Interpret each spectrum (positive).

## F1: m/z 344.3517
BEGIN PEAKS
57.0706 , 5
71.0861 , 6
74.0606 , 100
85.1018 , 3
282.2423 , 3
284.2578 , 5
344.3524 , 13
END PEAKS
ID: C21H46NO2+; most likely C21H45NO2 as [M+H]+. No structure assigned. Observed at 28.9 min.
Candidates for C21H45NO2 [M+H]+, with the chance of each: 1-amino-3-octadecoxypropan-2-ol, CCCCCCCCCCCCCCCCCCOCC(O)CN 11%; 2-amino-3-octadecoxypropan-1-ol, CCCCCCCCCCCCCCCCCCOCC(N)CO 4%; something else 85%
Peak assignments: 57.0706 = C4H9+; 71.0861 = C5H11+; 74.0606 = C3H8NO+; 344.3524 = C21H46NO2+ (precursor)

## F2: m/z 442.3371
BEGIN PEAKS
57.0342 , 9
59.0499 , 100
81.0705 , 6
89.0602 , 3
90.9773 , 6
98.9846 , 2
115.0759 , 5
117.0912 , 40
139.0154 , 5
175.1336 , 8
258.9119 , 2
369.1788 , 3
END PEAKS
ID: PPG (7), CC(O)COC(C)COC(C)COC(C)COC(C)COC(C)COC(C)CO or a close isomer (C21H44O8, [M+NH4]+). Likely class: Organooxygen compounds. Observed at 29.2 min.
Candidates for C21H44O8 [M+NH4]+, with the chance of each: PPG (7), CC(O)COC(C)COC(C)COC(C)COC(C)COC(C)COC(C)CO 34%; CC(O)COCC(C)OCC(C)OCC(C)OCC(C)OCC(C)OCC(C)O 6%; something else 60%
Peak assignments: 57.0342 = C3H5O+; 59.0499 = C3H7O+; 81.0705 = C6H9+; 115.0759 = C6H11O2+; 117.0912 = C6H13O2+; 175.1336 = C9H19O3+

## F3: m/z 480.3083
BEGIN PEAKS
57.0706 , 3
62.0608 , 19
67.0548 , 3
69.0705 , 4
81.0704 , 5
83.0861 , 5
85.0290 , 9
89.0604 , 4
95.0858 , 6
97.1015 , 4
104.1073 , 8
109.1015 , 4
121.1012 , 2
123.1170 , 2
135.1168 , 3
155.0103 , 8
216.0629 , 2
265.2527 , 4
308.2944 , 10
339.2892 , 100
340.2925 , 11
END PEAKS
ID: Fragments are those of a lysophosphatidylethanolamine. Mass fits LPE 18:1, C23H46NO7P, as [M+H]+. Observed at 29.0 min.
Peak assignments: 62.0608 = C2H8NO+; 69.0705 = C5H9+; 81.0704 = C6H9+; 83.0861 = C6H11+; 85.0290 = C4H5O2+; 89.0604 = C4H9O2+; 95.0858 = C7H11+; 109.1015 = C8H13+; 155.0103 = C3H8O5P+

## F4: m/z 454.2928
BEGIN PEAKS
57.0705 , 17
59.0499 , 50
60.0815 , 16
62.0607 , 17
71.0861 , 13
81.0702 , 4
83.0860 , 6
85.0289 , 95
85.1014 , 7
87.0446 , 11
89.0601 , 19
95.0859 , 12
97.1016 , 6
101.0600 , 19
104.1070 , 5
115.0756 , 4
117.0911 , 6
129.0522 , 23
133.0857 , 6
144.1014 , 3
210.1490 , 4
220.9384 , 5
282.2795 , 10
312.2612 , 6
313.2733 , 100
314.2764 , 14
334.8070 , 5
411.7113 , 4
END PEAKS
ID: Fragments are those of a lysophosphatidylethanolamine. Mass fits LPE 16:0, C21H44NO7P, as [M+H]+. Observed at 28.8 min.
Peak assignments: 57.0705 = C4H9+; 59.0499 = C3H7O+; 62.0607 = C2H8NO+; 71.0861 = C5H11+; 81.0702 = C6H9+; 83.0860 = C6H11+; 85.0289 = C4H5O2+; 85.1014 = C6H13+; 87.0446 = C4H7O2+; 89.0601 = C4H9O2+; 95.0859 = C7H11+; 97.1016 = C7H13+; 101.0600 = C5H9O2+; 117.0911 = C6H13O2+; 133.0857 = C6H13O3+; 282.2795 = C18H36NO+

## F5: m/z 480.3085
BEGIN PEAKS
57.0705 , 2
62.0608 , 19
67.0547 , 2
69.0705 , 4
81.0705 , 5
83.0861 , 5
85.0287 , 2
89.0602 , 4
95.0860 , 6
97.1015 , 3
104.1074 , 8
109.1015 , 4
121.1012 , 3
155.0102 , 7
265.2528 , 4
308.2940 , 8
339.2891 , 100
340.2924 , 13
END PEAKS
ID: LPE 18:1, C23H46NO7P, [M+H]+; lysophosphatidylethanolamine by its class-specific fragments. The chain is known only by its carbons and double bonds. Observed at 28.8 min.
Peak assignments: 62.0608 = C2H8NO+; 81.0705 = C6H9+; 83.0861 = C6H11+; 89.0602 = C4H9O2+; 95.0860 = C7H11+; 155.0102 = C3H8O5P+; 265.2528 = C18H33O+

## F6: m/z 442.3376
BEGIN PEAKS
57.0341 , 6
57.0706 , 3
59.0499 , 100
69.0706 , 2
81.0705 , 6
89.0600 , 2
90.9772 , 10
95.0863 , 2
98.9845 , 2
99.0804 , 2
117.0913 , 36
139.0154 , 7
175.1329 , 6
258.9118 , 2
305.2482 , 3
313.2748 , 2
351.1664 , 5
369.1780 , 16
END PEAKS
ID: PPG (7), CC(O)COC(C)COC(C)COC(C)COC(C)COC(C)COC(C)CO or a close isomer (C21H44O8, [M+NH4]+). Likely class: Organooxygen compounds. Observed at 28.8 min.
Candidates for C21H44O8 [M+NH4]+, with the chance of each: PPG (7), CC(O)COC(C)COC(C)COC(C)COC(C)COC(C)COC(C)CO 33%; CC(O)COCC(C)OCC(C)OCC(C)OCC(C)OCC(C)OCC(C)O 6%; something else 61%
Peak assignments: 57.0341 = C3H5O+; 59.0499 = C3H7O+; 81.0705 = C6H9+; 117.0913 = C6H13O2+; 175.1329 = C9H19O3+

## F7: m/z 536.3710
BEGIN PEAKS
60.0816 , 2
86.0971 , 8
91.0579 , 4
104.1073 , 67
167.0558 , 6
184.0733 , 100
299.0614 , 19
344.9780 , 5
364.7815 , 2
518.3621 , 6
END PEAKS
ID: LPC 19:1, C27H54NO7P, [M+H]+; lysophosphatidylcholine by its class-specific fragments. Observed at 29.0 min.
Peak assignments: 86.0971 = C5H12N+; 104.1073 = C5H14NO+; 184.0733 = C5H15NO4P+; 518.3621 = C27H53NO6P+ loss of H2O

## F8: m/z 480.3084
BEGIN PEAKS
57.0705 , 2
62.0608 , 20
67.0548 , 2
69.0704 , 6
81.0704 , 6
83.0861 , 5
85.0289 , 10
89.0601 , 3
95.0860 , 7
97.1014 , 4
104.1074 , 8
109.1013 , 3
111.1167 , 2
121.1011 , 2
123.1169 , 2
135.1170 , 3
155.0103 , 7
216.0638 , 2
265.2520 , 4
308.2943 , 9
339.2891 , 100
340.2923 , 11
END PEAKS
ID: LPE 18:1, C23H46NO7P, [M+H]+; lysophosphatidylethanolamine by its class-specific fragments. Double-bond position and branching are not determined. Observed at 29.1 min.
Peak assignments: 62.0608 = C2H8NO+; 69.0704 = C5H9+; 81.0704 = C6H9+; 83.0861 = C6H11+; 85.0289 = C4H5O2+; 95.0860 = C7H11+; 155.0103 = C3H8O5P+

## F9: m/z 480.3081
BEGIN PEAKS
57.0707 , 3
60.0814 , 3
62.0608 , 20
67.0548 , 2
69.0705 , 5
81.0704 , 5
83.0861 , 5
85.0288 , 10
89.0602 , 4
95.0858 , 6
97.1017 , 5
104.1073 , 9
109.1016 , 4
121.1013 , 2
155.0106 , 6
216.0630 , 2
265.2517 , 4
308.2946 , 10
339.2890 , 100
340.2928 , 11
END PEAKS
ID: lysophosphatidylethanolamine; LPE 18:1; C23H46NO7P; [M+H]+. Observed at 29.2 min.
Peak assignments: 62.0608 = C2H8NO+; 69.0705 = C5H9+; 81.0704 = C6H9+; 83.0861 = C6H11+; 85.0288 = C4H5O2+; 95.0858 = C7H11+; 97.1017 = C7H13+; 155.0106 = C3H8O5P+

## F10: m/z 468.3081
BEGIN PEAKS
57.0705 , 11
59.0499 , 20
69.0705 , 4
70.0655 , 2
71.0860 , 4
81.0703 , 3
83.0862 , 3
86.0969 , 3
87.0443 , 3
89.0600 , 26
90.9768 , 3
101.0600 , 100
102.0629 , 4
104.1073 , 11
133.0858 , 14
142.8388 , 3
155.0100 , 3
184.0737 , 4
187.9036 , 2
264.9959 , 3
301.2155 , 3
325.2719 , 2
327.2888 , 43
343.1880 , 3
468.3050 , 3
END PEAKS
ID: [M+H]+ of LPE 17:0, C22H46NO7P (rule-based lipid annotation). Observed at 29.1 min.
Peak assignments: 57.0705 = C4H9+; 59.0499 = C3H7O+; 69.0705 = C5H9+; 89.0600 = C4H9O2+; 101.0600 = C5H9O2+; 133.0858 = C6H13O3+; 468.3050 = C22H47NO7P+ (precursor)

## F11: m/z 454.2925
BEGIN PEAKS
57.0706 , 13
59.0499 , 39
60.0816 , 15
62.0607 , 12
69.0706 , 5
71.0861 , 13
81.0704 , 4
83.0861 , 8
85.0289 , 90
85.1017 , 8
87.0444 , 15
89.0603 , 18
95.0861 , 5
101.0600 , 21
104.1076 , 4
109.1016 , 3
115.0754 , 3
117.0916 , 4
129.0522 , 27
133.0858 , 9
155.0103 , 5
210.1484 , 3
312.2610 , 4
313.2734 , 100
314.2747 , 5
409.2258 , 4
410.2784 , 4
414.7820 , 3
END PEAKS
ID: Lipid: LPE 16:0 (C21H44NO7P, [M+H]+). Observed at 28.7 min.
Peak assignments: 57.0706 = C4H9+; 59.0499 = C3H7O+; 62.0607 = C2H8NO+; 69.0706 = C5H9+; 71.0861 = C5H11+; 83.0861 = C6H11+; 85.0289 = C4H5O2+; 85.1017 = C6H13+; 87.0444 = C4H7O2+; 89.0603 = C4H9O2+; 95.0861 = C7H11+; 101.0600 = C5H9O2+; 133.0858 = C6H13O3+; 155.0103 = C3H8O5P+

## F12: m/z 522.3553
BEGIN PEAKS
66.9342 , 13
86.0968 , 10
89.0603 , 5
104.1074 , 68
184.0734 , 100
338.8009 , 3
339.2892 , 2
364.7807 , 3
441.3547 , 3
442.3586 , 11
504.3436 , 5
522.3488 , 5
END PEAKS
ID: Fragments are those of a lysophosphatidylcholine. Mass fits LPC 18:1, C26H52NO7P, as [M+H]+. Observed at 28.7 min.
Peak assignments: 86.0968 = C5H12N+; 104.1074 = C5H14NO+; 184.0734 = C5H15NO4P+

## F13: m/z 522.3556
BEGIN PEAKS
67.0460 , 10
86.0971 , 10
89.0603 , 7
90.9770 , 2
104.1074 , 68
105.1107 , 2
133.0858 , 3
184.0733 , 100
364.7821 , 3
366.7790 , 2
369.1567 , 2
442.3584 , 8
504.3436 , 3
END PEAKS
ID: Fragments are those of a lysophosphatidylcholine. Mass fits LPC 18:1, C26H52NO7P, as [M+H]+. Observed at 28.8 min.
Peak assignments: 86.0971 = C5H12N+; 104.1074 = C5H14NO+; 184.0733 = C5H15NO4P+

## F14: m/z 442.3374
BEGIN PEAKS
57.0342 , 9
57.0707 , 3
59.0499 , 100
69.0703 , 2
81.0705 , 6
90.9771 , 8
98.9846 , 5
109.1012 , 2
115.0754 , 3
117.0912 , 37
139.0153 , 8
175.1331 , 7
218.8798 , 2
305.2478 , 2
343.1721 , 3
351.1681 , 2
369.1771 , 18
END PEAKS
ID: PPG (7), CC(O)COC(C)COC(C)COC(C)COC(C)COC(C)COC(C)CO or a close isomer (C21H44O8, [M+NH4]+). Likely class: Organooxygen compounds. Observed at 29.1 min.
Candidates for C21H44O8 [M+NH4]+, with the chance of each: PPG (7), CC(O)COC(C)COC(C)COC(C)COC(C)COC(C)COC(C)CO 33%; CC(O)COCC(C)OCC(C)OCC(C)OCC(C)OCC(C)OCC(C)O 6%; something else 61%
Peak assignments: 57.0342 = C3H5O+; 59.0499 = C3H7O+; 81.0705 = C6H9+; 117.0912 = C6H13O2+; 175.1331 = C9H19O3+

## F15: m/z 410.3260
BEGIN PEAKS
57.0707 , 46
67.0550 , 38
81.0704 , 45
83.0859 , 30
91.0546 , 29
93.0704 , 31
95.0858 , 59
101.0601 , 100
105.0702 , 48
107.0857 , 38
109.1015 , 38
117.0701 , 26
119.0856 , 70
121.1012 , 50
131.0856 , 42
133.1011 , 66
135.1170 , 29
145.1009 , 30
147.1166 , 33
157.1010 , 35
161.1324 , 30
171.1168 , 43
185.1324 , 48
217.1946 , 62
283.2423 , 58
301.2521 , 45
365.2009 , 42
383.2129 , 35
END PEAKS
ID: C24H44NO4+; most likely C24H40O4 as [M+NH4]+. No structure assigned. Observed at 29.2 min.
Peak assignments: 57.0707 = C4H9+; 67.0550 = C5H7+; 81.0704 = C6H9+; 83.0859 = C6H11+; 91.0546 = C7H7+; 93.0704 = C7H9+; 95.0858 = C7H11+; 101.0601 = C5H9O2+; 105.0702 = C8H9+; 107.0857 = C8H11+; 109.1015 = C8H13+; 117.0701 = C9H9+; 119.0856 = C9H11+; 121.1012 = C9H13+; 131.0856 = C10H11+; 133.1011 = C10H13+; 135.1170 = C10H15+; 145.1009 = C11H13+; 147.1166 = C11H15+; 157.1010 = C12H13+; 161.1324 = C12H17+; 171.1168 = C13H15+; 185.1324 = C14H17+; 283.2423 = C21H31+

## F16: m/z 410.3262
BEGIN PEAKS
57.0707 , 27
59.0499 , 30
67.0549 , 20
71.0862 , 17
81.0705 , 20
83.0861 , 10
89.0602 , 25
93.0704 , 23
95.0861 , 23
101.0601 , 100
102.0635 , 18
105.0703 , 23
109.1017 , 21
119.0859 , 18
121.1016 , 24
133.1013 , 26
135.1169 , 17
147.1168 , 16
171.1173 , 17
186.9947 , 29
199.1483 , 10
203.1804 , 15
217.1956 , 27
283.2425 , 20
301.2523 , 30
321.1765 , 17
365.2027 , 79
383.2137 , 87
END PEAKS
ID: C24H44NO4+; most likely C24H40O4 as [M+NH4]+. No structure assigned. Observed at 29.1 min.
Peak assignments: 57.0707 = C4H9+; 59.0499 = C3H7O+; 67.0549 = C5H7+; 71.0862 = C5H11+; 81.0705 = C6H9+; 83.0861 = C6H11+; 93.0704 = C7H9+; 95.0861 = C7H11+; 101.0601 = C5H9O2+; 105.0703 = C8H9+; 109.1017 = C8H13+; 119.0859 = C9H11+; 121.1016 = C9H13+; 133.1013 = C10H13+; 135.1169 = C10H15+; 147.1168 = C11H15+; 171.1173 = C13H15+; 199.1483 = C15H19+; 203.1804 = C15H23+; 217.1956 = C16H25+; 283.2425 = C21H31+

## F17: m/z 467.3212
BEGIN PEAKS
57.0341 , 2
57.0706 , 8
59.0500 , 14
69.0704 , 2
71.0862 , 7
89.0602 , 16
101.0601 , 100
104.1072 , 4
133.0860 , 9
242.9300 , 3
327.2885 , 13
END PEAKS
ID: C23H47O9+; most likely C23H46O9 as [M+H]+. No structure assigned. Observed at 28.9 min.
Candidates for C23H46O9 [M+H]+, with the chance of each: CC(=O)OC(C)COC(C)COC(C)COC(C)COC(C)COC(C)COC(C)CO (in silico) 10%; CC(=O)OCC(C)OCC(C)OCC(C)OCC(C)OCC(C)OCC(C)OCC(C)O (in silico) 4%; something else 86%
Peak assignments: 57.0706 = C4H9+; 59.0500 = C3H7O+; 71.0862 = C5H11+; 89.0602 = C4H9O2+; 101.0601 = C5H9O2+; 133.0860 = C6H13O3+

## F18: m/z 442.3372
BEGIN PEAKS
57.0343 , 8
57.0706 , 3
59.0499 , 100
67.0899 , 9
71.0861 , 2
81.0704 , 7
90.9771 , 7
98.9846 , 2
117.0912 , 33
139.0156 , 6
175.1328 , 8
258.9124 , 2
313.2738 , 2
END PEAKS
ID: PPG (7), CC(O)COC(C)COC(C)COC(C)COC(C)COC(C)COC(C)CO or a close isomer (C21H44O8, [M+NH4]+). Likely class: Organooxygen compounds. Observed at 28.7 min.
Candidates for C21H44O8 [M+NH4]+, with the chance of each: PPG (7), CC(O)COC(C)COC(C)COC(C)COC(C)COC(C)COC(C)CO 34%; CC(O)COCC(C)OCC(C)OCC(C)OCC(C)OCC(C)OCC(C)O 6%; something else 60%
Peak assignments: 57.0343 = C3H5O+; 59.0499 = C3H7O+; 81.0704 = C6H9+; 117.0912 = C6H13O2+; 175.1328 = C9H19O3+

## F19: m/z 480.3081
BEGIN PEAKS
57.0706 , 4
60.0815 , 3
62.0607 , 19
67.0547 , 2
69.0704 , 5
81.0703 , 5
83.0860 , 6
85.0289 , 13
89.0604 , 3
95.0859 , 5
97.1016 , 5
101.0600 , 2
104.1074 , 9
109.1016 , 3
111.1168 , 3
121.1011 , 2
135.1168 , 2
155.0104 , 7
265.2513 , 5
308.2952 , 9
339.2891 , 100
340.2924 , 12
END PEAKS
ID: Fragments are those of a lysophosphatidylethanolamine. Mass fits LPE 18:1, C23H46NO7P, as [M+H]+. Observed at 29.3 min.
Peak assignments: 62.0607 = C2H8NO+; 69.0704 = C5H9+; 81.0703 = C6H9+; 83.0860 = C6H11+; 85.0289 = C4H5O2+; 95.0859 = C7H11+; 97.1016 = C7H13+; 155.0104 = C3H8O5P+; 308.2952 = C20H38NO+

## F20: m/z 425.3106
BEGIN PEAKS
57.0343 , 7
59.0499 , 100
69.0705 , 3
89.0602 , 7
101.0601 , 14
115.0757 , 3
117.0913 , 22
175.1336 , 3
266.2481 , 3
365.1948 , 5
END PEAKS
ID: Level 2: PPG (7) | C21H44O8 | [M+H]+ | CC(O)COC(C)COC(C)COC(C)COC(C)COC(C)COC(C)CO. Class: Organic oxygen compounds > Organooxygen compounds. Observed at 28.7 min.
Peak assignments: 57.0343 = C3H5O+; 59.0499 = C3H7O+; 89.0602 = C4H9O2+ (*COC(C)CO); 115.0757 = C6H11O2+; 117.0913 = C6H13O2+; 175.1336 = C9H19O3+

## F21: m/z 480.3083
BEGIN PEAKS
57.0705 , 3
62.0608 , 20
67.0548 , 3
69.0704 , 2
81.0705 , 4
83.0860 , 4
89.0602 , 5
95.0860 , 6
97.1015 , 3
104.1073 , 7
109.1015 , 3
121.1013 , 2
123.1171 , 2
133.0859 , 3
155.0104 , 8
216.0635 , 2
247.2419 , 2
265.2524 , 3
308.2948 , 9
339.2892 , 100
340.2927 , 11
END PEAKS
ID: lysophosphatidylethanolamine; LPE 18:1; C23H46NO7P; [M+H]+. Double-bond position and branching are not determined. Observed at 28.7 min.
Peak assignments: 62.0608 = C2H8NO+; 81.0705 = C6H9+; 89.0602 = C4H9O2+; 95.0860 = C7H11+; 155.0104 = C3H8O5P+; 308.2948 = C20H38NO+

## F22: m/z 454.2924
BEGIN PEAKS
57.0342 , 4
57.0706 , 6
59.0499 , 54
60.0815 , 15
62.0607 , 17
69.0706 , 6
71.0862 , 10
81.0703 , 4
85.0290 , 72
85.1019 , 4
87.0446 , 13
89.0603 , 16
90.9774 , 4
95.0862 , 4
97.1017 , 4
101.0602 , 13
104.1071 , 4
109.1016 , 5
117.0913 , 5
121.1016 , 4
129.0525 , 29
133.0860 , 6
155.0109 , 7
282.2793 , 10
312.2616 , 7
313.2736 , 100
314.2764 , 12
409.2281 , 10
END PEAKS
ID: Fragments are those of a lysophosphatidylethanolamine. Mass fits LPE 16:0, C21H44NO7P, as [M+H]+. Observed at 28.9 min.
Peak assignments: 57.0706 = C4H9+; 59.0499 = C3H7O+; 62.0607 = C2H8NO+; 69.0706 = C5H9+; 71.0862 = C5H11+; 85.0290 = C4H5O2+; 85.1019 = C6H13+; 87.0446 = C4H7O2+; 89.0603 = C4H9O2+; 97.1017 = C7H13+; 101.0602 = C5H9O2+; 109.1016 = C8H13+; 117.0913 = C6H13O2+; 133.0860 = C6H13O3+; 155.0109 = C3H8O5P+; 282.2793 = C18H36NO+; 313.2736 = C19H37O3+

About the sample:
Organism: Bathymodiolus childressi
Acquired on: Q Exactive
Preparation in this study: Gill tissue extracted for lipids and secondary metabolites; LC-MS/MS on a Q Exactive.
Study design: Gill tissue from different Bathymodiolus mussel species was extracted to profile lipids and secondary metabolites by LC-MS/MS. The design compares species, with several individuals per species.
Material: gill tissue
Title: Bathymodiolus comp
